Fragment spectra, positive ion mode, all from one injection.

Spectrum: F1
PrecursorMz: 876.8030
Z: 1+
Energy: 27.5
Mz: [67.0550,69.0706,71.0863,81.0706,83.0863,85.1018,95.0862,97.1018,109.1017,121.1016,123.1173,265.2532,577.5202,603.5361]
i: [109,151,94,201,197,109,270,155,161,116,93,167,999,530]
assignment: ["C5H7+","C5H9+","C5H11+","C6H9+","C6H11+","C6H13+","C7H11+","C7H13+","C8H13+","C9H13+","C9H15+","C18H33O+","C37H69O4+","C39H71O4+"]
Lipid: TG 52:2 (C55H102O6, [M+NH4]+). It comes off at 1406 s.

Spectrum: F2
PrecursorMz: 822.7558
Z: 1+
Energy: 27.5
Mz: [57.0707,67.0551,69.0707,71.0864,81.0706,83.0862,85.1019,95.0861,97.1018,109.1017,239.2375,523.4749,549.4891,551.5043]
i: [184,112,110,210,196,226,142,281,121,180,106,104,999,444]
assignment: ["C4H9+","C5H7+","C5H9+","C5H11+","C6H9+","C6H11+","C6H13+","C7H11+","C7H13+","C8H13+","C16H31O+","C33H63O4+","C35H65O4+","C35H67O4+"]
Lipid: TG 48:1 (C51H96O6, [M+NH4]+). Only the total of carbons and double bonds is known. It comes off at 1400 s.

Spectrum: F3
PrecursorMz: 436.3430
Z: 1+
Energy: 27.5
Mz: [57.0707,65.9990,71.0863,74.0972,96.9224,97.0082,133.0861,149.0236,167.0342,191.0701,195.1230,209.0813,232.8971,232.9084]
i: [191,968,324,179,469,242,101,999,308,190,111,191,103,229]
assignment: ["C4H9+",null,"C5H11+",null,null,null,null,"C8H5O3+","C8H7O4+","C11H11O3+",null,"C11H13O4+",null,null]
Composition C26H46NO4+; not identified further. It comes off at 1401 s.

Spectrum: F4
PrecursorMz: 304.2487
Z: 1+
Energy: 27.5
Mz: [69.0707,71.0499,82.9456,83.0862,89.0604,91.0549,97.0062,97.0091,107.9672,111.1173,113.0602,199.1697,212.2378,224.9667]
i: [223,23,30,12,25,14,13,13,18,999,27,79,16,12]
assignment: ["C5H9+",null,null,null,null,null,null,null,null,"C8H15+",null,"C12H23O2+",null,null]
Composition C16H34NO4+; not identified further. It comes off at 1403 s.

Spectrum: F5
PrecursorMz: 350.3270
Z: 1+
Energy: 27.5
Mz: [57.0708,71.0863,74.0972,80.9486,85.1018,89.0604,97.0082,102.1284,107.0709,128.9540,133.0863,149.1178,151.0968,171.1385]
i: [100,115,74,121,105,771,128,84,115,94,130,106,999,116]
assignment: ["C4H9+","C5H11+",null,null,"C6H13+",null,null,null,"C4H11O3+",null,null,"C7H17O3+","C6H15O4+","C10H19O2+"]
Likely formula C19H40O4 ([M+NH4]+, ion C19H44NO4+). It comes off at 1405 s.
Possible structures for C19H40O4 [M+NH4]+ (probability): 2-[2-(2-tridecoxyethoxy)ethoxy]ethanol, CCCCCCCCCCCCCOCCOCCOCCO (0.50); 2-[2-(2-tridecan-2-yloxyethoxy)ethoxy]ethanol, CCCCCCCCCCCC(C)OCCOCCOCCO (0.07); 2-[2-[2-(11-methyldodecoxy)ethoxy]ethoxy]ethanol, CC(C)CCCCCCCCCCOCCOCCOCCO (0.03); none of these (0.40)

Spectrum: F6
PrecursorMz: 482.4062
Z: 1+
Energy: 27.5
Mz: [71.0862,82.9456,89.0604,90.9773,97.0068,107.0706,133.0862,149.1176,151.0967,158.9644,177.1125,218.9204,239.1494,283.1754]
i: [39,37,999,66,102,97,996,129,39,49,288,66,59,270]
assignment: [null,null,null,null,null,"C4H11O3+",null,"C7H17O3+",null,null,null,null,"C10H23O6+","C12H27O7+"]
Likely formula C25H52O7 ([M+NH4]+, ion C25H56NO7+). It comes off at 1402 s.
Possible structures for C25H52O7 [M+NH4]+ (probability): CCCCCCCCCCCCCOCCOCCOCCOCCOCCOCCO (0.27); CCCCCCCCCCCC(C)OCCOCCOCCOCCOCCOCCO (in silico) (0.08); none of these (0.65)

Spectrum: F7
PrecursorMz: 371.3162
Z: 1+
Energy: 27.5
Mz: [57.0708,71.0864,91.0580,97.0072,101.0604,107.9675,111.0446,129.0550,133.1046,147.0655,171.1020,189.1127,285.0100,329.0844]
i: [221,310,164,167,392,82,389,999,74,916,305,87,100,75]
assignment: ["C4H9+","C5H11+",null,null,"C5H9O2+",null,"C6H7O2+","C6H9O3+",null,"C6H11O4+",null,null,null,null]
Level 3: C22H42O4 | [M+H]+ | Di(2-ethylhexyl) adipate or isomer | C(C)CCC(CC)COC(=O)CCCCC(=O)OCC(CC)CCCC. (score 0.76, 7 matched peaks). It comes off at 1404 s.

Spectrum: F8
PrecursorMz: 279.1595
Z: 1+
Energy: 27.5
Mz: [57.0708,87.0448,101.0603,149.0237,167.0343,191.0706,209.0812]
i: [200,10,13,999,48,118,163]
assignment: ["C4H9+",null,null,"C8H5O3+","C8H7O4+","C11H11O3+ loss of C5H12O","C11H13O4+ loss of C5H10"]
Likely formula C16H22O4 ([M+H]+, ion C16H23O4+). It comes off at 1405 s.
Possible structures for C16H22O4 [M+H]+ (probability): 2-O-pentan-2-yl 1-O-propyl benzene-1,2-dicarboxylate, CCCOC(=O)c1ccccc1C(=O)OC(C)CCC (0.06); Dibutyl phthalate, CCCCOC(=O)c1ccccc1C(=O)OCCCC (0.04); Diisobutyl phthalate, CC(C)COC(=O)c1ccccc1C(=O)OCC(C)C (0.03); none of these (0.87)

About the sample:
Organism or sample type: Homo sapiens
Acquired on: Thermo Q Exactive Orbitrap
Extract: hexane phase
Time: day 19
Material: Adipocyte spheroids
Treatment: adipogenic differentiation cocktail
Strain: TERT-hWA
Method: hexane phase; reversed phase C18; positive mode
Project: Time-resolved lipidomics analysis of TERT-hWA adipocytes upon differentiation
